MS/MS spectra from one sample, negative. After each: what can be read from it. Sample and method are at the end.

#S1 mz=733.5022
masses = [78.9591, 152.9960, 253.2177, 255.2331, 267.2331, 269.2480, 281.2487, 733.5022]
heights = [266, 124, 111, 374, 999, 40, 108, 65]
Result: [M-H]- of PG 16:0_17:1, C39H75O10P (rule-based lipid annotation). RT 1.5 min. CE 77.
Peaks: m/z 78.9591 O3P-; m/z 152.9960 C3H6O5P-; m/z 253.2177 C16H29O2-; m/z 255.2331 C16H31O2-; m/z 267.2331 C17H31O2-; m/z 269.2480 C17H33O2-; m/z 281.2487 C18H33O2-; m/z 733.5022 C39H74O10P- (precursor)

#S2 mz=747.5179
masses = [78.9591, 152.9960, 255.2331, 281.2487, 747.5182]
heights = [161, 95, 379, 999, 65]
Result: [M-H]- of PG 16:0_18:1, C40H77O10P (rule-based lipid annotation). RT 1.5 min. CE 77.
Peaks: m/z 78.9591 O3P-; m/z 152.9960 C3H6O5P-; m/z 255.2331 C16H31O2-; m/z 281.2487 C18H33O2-; m/z 747.5182 C40H76O10P- (precursor)

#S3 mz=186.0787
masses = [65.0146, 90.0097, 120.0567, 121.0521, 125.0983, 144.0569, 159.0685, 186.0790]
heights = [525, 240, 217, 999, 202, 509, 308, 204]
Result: Composition C9H8N5-; not identified further. Confidence 0.99. RT 1.5 min. CE 77.
Peaks: m/z 65.0146 C3HN2-; m/z 90.0097 C4N3- loss of C5H8N2; m/z 120.0567 C6H6N3- loss of C3H2N2; m/z 121.0521 C5H5N4- loss of C4H3N; m/z 144.0569 C8H6N3- loss of CH2N2; m/z 159.0685 C8H7N4- loss of HCN; m/z 186.0790 C9H8N5- (precursor)

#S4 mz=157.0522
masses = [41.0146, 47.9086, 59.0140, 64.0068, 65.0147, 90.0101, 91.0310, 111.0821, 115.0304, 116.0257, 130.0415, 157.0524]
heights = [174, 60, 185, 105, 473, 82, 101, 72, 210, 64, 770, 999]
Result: Ion C8H5N4-, likely [M-H]- of C8H6N4; structure open. Confidence 0.95. RT 1.5 min. CE 77.
Peaks: m/z 64.0068 C3N2-•; m/z 65.0147 C3HN2- loss of C5H4N2; m/z 90.0101 C4N3- loss of C4H5N; m/z 91.0310 C5H3N2- loss of C3H2N2; m/z 130.0415 C7H4N3- loss of HCN; m/z 157.0524 C8H5N4- (precursor)
Possible structures for C8H6N4 [M-H]- (probability): [3-(cyanoamino)phenyl]cyanamide, N#CNc1cccc(NC#N)c1, p=34%; 1H-benzimidazol-2-ylcyanamide, N#CNc1nc2ccccc2[nH]1, p=11%; 2-amino-3H-benzimidazole-5-carbonitrile, N#Cc1ccc2nc(N)[nH]c2c1, p=4%; [2-(cyanoamino)phenyl]cyanamide, N#CNc1ccccc1NC#N, p=4%; not listed, p=47%

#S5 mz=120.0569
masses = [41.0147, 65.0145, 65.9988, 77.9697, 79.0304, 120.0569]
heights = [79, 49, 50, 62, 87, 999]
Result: Ion C6H6N3-, likely [M-H]- of C6H7N3; structure open. Confidence 0.94. RT 1.5 min. CE 77.
Peaks: m/z 65.0145 C3HN2- loss of C3H5N; m/z 79.0304 C4H3N2- loss of C2H3N; m/z 120.0569 C6H6N3- (precursor)
Possible structures for C6H7N3 [M-H]- (probability): 2,5-dimethyl-1H-imidazole-4-carbonitrile, Cc1nc(C#N)c(C)[nH]1, p=7%; 3,5-dimethyl-1H-pyrazole-4-carbonitrile, Cc1n[nH]c(C)c1C#N, p=6%; not listed, p=87%

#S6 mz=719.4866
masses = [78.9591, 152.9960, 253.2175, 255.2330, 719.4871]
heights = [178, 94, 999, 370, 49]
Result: Head-group and chain ions give phosphatidylglycerol (or its isomer BMP): PG 16:0_16:1, C38H73O10P, [M-H]-. Chain lengths come from the fragments; sn-positions and double-bond positions are open. RT 1.5 min. CE 77.
Peaks: m/z 78.9591 O3P-; m/z 152.9960 C3H6O5P-; m/z 253.2175 C16H29O2-; m/z 255.2330 C16H31O2-; m/z 719.4871 C38H72O10P- (precursor)

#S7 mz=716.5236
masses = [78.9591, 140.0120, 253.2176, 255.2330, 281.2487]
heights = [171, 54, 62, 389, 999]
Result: phosphatidylethanolamine; PE 16:0_18:1; C39H76NO8P; [M-H]-. RT 1.5 min. CE 77.
Peaks: m/z 78.9591 O3P-; m/z 140.0120 C2H7NO4P-; m/z 253.2176 C16H29O2-; m/z 255.2330 C16H31O2-; m/z 281.2487 C18H33O2-

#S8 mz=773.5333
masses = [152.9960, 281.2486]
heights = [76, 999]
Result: Head-group and chain ions give phosphatidylglycerol (or its isomer BMP): PG 18:1_18:1, C42H79O10P, [M-H]-. RT 1.5 min. CE 77.
Peaks: m/z 152.9960 C3H6O5P-; m/z 281.2486 C18H33O2-

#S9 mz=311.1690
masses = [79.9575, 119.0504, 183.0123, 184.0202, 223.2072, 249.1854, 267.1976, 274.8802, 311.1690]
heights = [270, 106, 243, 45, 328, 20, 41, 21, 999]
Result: Ion C17H27O3S-, likely [M-H]- of C17H28O3S; structure open. Confidence 0.99. RT 1.5 min. CE 77.
Peaks: m/z 119.0504 C8H7O-; m/z 183.0123 C8H7O3S-; m/z 184.0202 C8H8O3S-•; m/z 223.2072 C15H27O- loss of C2O2S; m/z 249.1854 C16H25O2- loss of CH2OS; m/z 267.1976 C16H27O3- loss of CS; m/z 311.1690 C17H27O3S- (precursor)
Possible structures for C17H28O3S [M-H]- (probability): 4-undecan-3-ylbenzenesulfonic acid, CCCCCCCCC(CC)c1ccc(S(=O)(=O)O)cc1, p=8%; 4-undecan-2-ylbenzenesulfonic acid, CCCCCCCCCC(C)c1ccc(S(=O)(=O)O)cc1, p=8%; not listed, p=84%

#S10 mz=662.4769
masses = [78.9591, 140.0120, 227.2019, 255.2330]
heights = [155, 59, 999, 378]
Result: Lipid: PE 14:0_16:0 (C35H70NO8P, [M-H]-). RT 1.5 min. CE 77.
Peaks: m/z 78.9591 O3P-; m/z 140.0120 C2H7NO4P-; m/z 227.2019 C14H27O2-; m/z 255.2330 C16H31O2-

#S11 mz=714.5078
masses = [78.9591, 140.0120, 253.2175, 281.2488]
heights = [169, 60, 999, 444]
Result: PE 16:1_18:1, C39H74NO8P, [M-H]-; phosphatidylethanolamine by its class-specific fragments. RT 1.5 min. CE 77.
Peaks: m/z 78.9591 O3P-; m/z 140.0120 C2H7NO4P-; m/z 253.2175 C16H29O2-; m/z 281.2488 C18H33O2-

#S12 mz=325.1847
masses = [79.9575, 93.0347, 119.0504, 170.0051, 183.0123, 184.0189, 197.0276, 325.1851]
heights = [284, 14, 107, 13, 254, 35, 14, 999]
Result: Ion C18H29O3S-, likely [M-H]- of C18H30O3S; structure open. Confidence 0.99. RT 1.5 min. CE 77.
Peaks: m/z 93.0347 C6H5O-; m/z 119.0504 C8H7O-; m/z 183.0123 C8H7O3S-; m/z 197.0276 C9H9O3S-; m/z 325.1851 C18H29O3S- (precursor)
Possible structures for C18H30O3S [M-H]- (probability): 4-dodecan-3-ylbenzenesulfonic acid, CCCCCCCCCC(CC)c1ccc(S(=O)(=O)O)cc1, p=14%; 2-dodecan-3-ylbenzenesulfonic acid, CCCCCCCCCC(CC)c1ccccc1S(=O)(=O)O, p=5%; 4-dodecan-2-ylbenzenesulfonic acid, CCCCCCCCCCC(C)c1ccc(S(=O)(=O)O)cc1, p=5%; not listed, p=76%

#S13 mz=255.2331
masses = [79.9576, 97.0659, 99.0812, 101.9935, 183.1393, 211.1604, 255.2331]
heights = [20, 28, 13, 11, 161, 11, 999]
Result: Composition C16H31O2-; not identified further. Likely class: Fatty Acyls. May be an in-source fragment. Confidence 0.99. RT 1.6 min. CE 77.
Peaks: m/z 97.0659 C6H9O-; m/z 99.0812 C6H11O-; m/z 183.1393 C11H19O2- loss of C5H12; m/z 255.2331 C16H31O2- (precursor)

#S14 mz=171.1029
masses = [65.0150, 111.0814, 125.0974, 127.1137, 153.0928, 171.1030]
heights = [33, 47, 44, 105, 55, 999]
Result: Composition C9H15O3-; not identified further. Confidence 1.00. RT 1.6 min. CE 77.
Peaks: m/z 111.0814 C7H11O- loss of C2H4O2; m/z 125.0974 C8H13O- loss of CH2O2; m/z 127.1137 C8H15O- loss of CO2; m/z 153.0928 C9H13O2- loss of H2O; m/z 171.1030 C9H15O3- (precursor)

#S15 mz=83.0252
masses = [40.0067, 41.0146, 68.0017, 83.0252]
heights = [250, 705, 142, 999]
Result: Ion C3H3N2O-, likely [M-H]- of C3H4N2O; structure open. Confidence 0.99. RT 1.6 min. CE 77.
Peaks: m/z 68.0017 C2N2O-•; m/z 83.0252 C3H3N2O- (precursor)
Possible structures for C3H4N2O [M-H]- (probability): N-cyanoacetamide, CC(=O)NC#N, p=43%; not listed, p=57%

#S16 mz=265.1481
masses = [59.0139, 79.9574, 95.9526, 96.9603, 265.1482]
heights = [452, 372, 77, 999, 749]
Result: Ion C12H25O4S-, likely [M-H]- of C12H26O4S; structure open. Confidence 0.98. RT 1.6 min. CE 77.
Peaks: m/z 59.0139 C2H3O2-; m/z 96.9603 HO4S-; m/z 265.1482 C12H25O4S- (precursor)
Possible structures for C12H26O4S [M-H]- (probability): Dodecyl sulfate, CCCCCCCCCCCCOS(=O)(=O)O, p=30%; 5-methylundecyl hydrogen sulfate, CCCCCCC(C)CCCCOS(=O)(=O)O, p=9%; 7-methylundecyl hydrogen sulfate, CCCCC(C)CCCCCCOS(=O)(=O)O, p=7%; 4-methylundecyl hydrogen sulfate, CCCCCCCC(C)CCCOS(=O)(=O)O, p=7%; 6-methylundecyl hydrogen sulfate, CCCCCC(C)CCCCCOS(=O)(=O)O, p=6%; not listed, p=41%

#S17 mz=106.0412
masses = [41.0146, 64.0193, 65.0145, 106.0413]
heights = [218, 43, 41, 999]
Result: Ion C5H4N3-, likely [M-H]- of C5H5N3; structure open. Confidence 0.90. RT 1.6 min. CE 77.
Peaks: m/z 64.0193 C4H2N- loss of CH2N2; m/z 65.0145 C3HN2- loss of C2H3N; m/z 106.0413 C5H4N3- (precursor)
Possible structures for C5H5N3 [M-H]- (probability): 5-ethynyl-1H-imidazol-2-amine, C#Cc1cnc(N)[nH]1, p=11%; CC(CC#N)=NC#N (in silico), p=4%; not listed, p=85%

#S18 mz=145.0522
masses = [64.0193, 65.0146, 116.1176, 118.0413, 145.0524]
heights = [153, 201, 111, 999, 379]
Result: Ion C7H5N4-, likely [M-H]- of C7H6N4; structure open. Confidence 0.97. RT 1.6 min. CE 77.
Peaks: m/z 64.0193 C4H2N- loss of C3H3N3; m/z 65.0146 C3HN2- loss of C4H4N2; m/z 118.0413 C6H4N3- loss of HCN; m/z 145.0524 C7H5N4- (precursor)

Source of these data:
Organism or sample type: Escherichia coli
Acquired on: Thermo Orbitrap Exploris 240
Preparation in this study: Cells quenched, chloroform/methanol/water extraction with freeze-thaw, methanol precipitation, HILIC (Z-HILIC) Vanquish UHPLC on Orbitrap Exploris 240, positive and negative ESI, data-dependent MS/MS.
Sample metadata: time: 4 h; material: bacterial cell pellet; dose: 4x MIC; strain: clinical isolate
Data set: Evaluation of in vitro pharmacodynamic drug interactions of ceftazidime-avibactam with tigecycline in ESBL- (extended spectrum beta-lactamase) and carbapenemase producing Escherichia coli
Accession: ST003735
